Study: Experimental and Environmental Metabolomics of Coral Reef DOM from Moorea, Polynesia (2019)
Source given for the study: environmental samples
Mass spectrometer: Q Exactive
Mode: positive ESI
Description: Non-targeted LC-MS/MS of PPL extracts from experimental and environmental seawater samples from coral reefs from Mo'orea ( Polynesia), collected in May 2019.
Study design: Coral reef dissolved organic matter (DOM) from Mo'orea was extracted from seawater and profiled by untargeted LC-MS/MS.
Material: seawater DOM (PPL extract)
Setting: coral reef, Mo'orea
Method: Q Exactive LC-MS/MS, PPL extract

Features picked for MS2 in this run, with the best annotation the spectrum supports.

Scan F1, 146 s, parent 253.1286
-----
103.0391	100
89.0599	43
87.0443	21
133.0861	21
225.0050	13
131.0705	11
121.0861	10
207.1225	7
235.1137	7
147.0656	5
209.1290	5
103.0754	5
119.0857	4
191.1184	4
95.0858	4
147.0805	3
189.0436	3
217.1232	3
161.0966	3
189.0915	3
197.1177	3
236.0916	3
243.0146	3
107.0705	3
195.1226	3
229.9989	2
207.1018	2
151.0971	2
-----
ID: The ion is C10H21O7+.

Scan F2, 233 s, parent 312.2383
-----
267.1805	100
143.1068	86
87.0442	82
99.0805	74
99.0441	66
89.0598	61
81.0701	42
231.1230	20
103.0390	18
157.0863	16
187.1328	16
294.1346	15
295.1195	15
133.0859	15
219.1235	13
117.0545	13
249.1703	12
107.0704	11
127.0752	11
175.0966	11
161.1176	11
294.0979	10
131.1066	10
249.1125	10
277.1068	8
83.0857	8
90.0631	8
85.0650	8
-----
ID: C14H34NO6+; most likely C14H30O6 as [M+NH4]+. No structure assigned. Likely class: Organooxygen compounds.

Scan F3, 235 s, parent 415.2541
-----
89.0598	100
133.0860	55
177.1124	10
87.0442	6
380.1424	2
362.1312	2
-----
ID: The ion is C18H39O10+.

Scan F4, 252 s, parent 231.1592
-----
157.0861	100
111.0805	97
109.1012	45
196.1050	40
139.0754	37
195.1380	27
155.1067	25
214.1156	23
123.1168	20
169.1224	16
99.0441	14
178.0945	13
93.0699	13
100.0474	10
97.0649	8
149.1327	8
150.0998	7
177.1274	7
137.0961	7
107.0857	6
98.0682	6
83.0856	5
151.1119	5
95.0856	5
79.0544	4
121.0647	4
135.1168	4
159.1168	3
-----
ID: C12H23O4+; most likely C12H22O4 as [M+H]+. No structure assigned.

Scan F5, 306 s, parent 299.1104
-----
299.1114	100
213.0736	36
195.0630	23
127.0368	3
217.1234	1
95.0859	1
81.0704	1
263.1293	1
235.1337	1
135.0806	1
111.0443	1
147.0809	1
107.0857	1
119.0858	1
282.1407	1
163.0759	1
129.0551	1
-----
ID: C12H20NaO7+; most likely C12H20O7 as [M+Na]+. No structure assigned.
Structure candidates for C12H20O7 [M+Na]+, most likely first: 3R-[3R-(3R-Hydroxybutyryloxy)-butyryloxy)buteric acid, CC(O)CC(=O)OC(C)CC(=O)OC(C)CC(=O)O, p=0.49 | not listed, p=0.51

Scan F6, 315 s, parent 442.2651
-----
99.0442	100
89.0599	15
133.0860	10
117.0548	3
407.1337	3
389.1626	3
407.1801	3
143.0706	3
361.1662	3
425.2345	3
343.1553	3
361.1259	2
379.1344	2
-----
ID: C19H40NO10+; most likely C19H36O10 as [M+NH4]+. No structure assigned.
Structure candidates for C19H36O10 [M+NH4]+, most likely first: C=CC(=O)OCCOCCOCCOCCOCCOCCOCCOCCO, p=0.22 | not listed, p=0.78

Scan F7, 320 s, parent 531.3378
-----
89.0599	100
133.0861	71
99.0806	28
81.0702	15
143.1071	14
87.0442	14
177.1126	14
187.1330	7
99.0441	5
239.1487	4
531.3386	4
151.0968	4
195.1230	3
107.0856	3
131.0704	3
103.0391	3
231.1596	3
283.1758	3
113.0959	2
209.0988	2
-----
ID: The ion is C24H51O12+. Likely class: Organooxygen compounds.

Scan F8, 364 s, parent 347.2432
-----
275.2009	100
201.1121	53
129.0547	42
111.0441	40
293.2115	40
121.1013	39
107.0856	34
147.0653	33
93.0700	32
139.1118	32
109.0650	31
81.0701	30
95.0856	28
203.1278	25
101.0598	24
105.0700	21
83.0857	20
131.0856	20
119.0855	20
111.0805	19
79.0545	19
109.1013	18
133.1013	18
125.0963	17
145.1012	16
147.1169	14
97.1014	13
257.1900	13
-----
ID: C18H35O6+; most likely C18H34O6 as [M+H]+. No structure assigned.

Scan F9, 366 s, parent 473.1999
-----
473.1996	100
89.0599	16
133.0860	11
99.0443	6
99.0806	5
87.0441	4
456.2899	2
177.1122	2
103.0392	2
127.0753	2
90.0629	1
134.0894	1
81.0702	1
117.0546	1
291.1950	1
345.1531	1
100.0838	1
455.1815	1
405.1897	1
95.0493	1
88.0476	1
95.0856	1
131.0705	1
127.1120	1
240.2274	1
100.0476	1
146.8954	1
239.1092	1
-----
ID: C20H34NaO11+; most likely C20H34O11 as [M+Na]+. No structure assigned. Likely class: Carboxylic acids and derivatives. This ion alone may not settle the call.

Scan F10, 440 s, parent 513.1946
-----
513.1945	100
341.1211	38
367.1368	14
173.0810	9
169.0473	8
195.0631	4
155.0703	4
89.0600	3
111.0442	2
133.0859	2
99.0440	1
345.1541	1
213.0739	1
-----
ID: C22H34NaO12+; most likely C22H34O12 as [M+Na]+. No structure assigned. Likely class: Carboxylic acids and derivatives.
Structure candidates for C22H34O12 [M+Na]+, most likely first: O=C(O)CCCCC(=O)OCCOC(=O)CCCCC(=O)OCCOC(=O)CCCCC(=O)O (in silico), p=0.17 | not listed, p=0.83

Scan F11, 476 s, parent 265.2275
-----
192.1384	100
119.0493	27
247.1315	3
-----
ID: Ion C16H29N2O+; neutral C16H28N2O, RDBE 4; structure open.

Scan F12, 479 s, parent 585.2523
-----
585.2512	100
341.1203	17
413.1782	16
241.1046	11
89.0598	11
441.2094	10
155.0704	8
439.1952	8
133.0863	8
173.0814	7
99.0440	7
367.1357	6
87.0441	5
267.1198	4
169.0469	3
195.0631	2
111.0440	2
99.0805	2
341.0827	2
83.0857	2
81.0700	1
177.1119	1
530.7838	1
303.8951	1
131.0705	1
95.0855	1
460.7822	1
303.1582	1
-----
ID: C26H42NaO13+; most likely C26H42O13 as [M+Na]+. No structure assigned.

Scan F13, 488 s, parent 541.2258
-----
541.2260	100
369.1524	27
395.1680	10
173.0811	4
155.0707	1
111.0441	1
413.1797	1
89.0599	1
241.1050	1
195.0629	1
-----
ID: C24H38NaO12+; most likely C24H38O12 as [M+Na]+. No structure assigned.
Structure candidates for C24H38O12 [M+Na]+, most likely first: O=C(O)CCCCC(=O)OCCOC(=O)CCCCCCC(=O)OCCOC(=O)CCCCC(=O)O (in silico), p=0.15 | not listed, p=0.85

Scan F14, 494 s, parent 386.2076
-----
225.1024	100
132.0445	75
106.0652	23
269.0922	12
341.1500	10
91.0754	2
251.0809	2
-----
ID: The ion is C21H28N3O4+. Likely class: Benzene and substituted derivatives.

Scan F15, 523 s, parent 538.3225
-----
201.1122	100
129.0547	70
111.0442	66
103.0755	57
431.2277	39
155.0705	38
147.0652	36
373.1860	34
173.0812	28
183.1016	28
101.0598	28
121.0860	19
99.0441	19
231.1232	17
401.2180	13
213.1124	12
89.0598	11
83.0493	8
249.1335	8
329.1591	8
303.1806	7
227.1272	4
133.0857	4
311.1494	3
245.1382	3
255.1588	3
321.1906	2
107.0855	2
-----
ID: C25H48NO11+; most likely C25H44O11 as [M+NH4]+. No structure assigned.

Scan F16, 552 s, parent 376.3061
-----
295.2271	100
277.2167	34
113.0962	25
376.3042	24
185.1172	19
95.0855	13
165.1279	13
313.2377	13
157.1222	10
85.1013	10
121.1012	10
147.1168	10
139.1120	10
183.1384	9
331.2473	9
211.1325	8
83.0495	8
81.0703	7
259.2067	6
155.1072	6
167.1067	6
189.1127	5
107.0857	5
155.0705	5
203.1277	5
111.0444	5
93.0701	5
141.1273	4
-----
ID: C20H42NO5+; most likely C20H38O5 as [M+NH4]+. No structure assigned.

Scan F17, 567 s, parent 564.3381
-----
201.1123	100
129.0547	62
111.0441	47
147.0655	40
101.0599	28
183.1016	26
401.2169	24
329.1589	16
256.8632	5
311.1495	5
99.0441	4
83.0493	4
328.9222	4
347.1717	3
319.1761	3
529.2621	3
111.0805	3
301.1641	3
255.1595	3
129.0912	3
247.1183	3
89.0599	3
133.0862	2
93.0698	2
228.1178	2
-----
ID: C27H50NO11+; most likely C27H46O11 as [M+NH4]+. No structure assigned.

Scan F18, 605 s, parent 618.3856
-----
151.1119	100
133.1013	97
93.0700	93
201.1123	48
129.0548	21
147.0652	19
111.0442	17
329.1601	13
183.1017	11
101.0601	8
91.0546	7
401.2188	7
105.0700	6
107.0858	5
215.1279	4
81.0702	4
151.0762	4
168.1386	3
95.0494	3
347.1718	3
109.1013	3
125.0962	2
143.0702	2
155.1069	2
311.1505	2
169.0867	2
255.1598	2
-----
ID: C31H56NO11+; most likely C31H52O11 as [M+NH4]+. No structure assigned.
